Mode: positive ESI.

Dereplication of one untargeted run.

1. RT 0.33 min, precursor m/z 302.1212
70.0654 999 C4H8N+
72.0811 385 C4H10N+
84.0809 559 C5H10N+
86.0965 237 C5H12N+
116.0707 969 C5H10NO2+
118.0864 141 C5H12NO2+
130.0867 190 C6H12NO2+
140.0709 157 C7H10NO2+
159.0763 158
186.1240 186
187.1080 188
210.1239 769
285.1074 167
302.1215 375 C11H21NNaO7+ (precursor)
ID: Ion formula C11H21NNaO7+; adduct and structure open. Another ion of the same compound would help confirm this.

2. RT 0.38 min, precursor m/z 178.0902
58.0656 61 C3H8N+
84.0809 198 C5H10N+
85.0285 212 C4H5O2+
87.0264 61 C4H7S+
87.0441 84 C4H7O2+
102.0551 80 C4H8NO2+
119.0494 96
127.0392 124
130.0866 200 C6H12NO2+
132.0845 240 C6H14NS+
133.0321 999 C5H9O2S+
134.0355 66
147.0443 171
178.0905 249 C7H16NO2S+ (precursor)
ID: Ion C7H16NO2S+, likely [M+H]+ of C7H15NO2S; structure open. Class: Carboxylic acids and derivatives.
Ranked candidates for C7H15NO2S [M+H]+: 35% 2-(dimethylamino)-4-methylsulfanylbutanoic acid, CSCCC(C(=O)O)N(C)C; 6% 2-(ethylamino)-4-methylsulfanylbutanoic acid, CCNC(CCSC)C(=O)O; 59% something else

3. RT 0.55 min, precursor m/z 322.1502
70.0655 146 C4H8N+
84.0809 139 C5H10N+
86.0965 445 C5H12N+
111.0444 193 C6H7O2+
158.0599 179 C10H8NO+
210.1129 133 C11H16NO3+
240.1233 279 C12H18NO4+
244.1083 145
258.1337 999 C12H20NO5+
262.1188 504
276.1444 699 C12H22NO6+
286.1295 812 C13H20NO6+
304.1397 927 C13H22NO7+
322.1490 173 C13H24NO8+ (precursor)
ID: Ion C13H24NO8+, likely [M+H]+ of C13H23NO8; structure open.

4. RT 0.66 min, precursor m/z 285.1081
70.0654 124 C4H8N+
112.0757 94 C6H10NO+
136.0760 143 C8H10NO+
180.0657 508 C9H10NO3+
182.0814 308 C9H12NO3+
207.0768 247 C10H11N2O3+
208.0606 999 C10H10NO4+
209.0642 128
222.0761 327 C11H12NO4+
225.0870 569 C10H13N2O4+
226.0903 94
232.0603 422 C12H10NO4+
250.0709 979 C12H12NO5+
251.0746 154
ID: Ion formula C12H17N2O6+; adduct and structure open.

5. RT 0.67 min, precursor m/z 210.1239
70.0654 49 C4H8N+
87.0441 142 C4H7O2+
105.0336 145 C7H5O+
126.0552 53 C6H8NO2+
129.0185 38
140.0708 42 C7H10NO2+
149.0598 250 C9H9O2+
163.0866 119 C9H11N2O+
165.1025 69 C9H13N2O+
175.0868 191 C10H11N2O+
192.1022 34
193.0976 999 C10H13N2O2+
194.1008 106
210.1239 245 C10H16N3O2+ (precursor)
ID: Ion formula C10H16N3O2+; adduct and structure open.
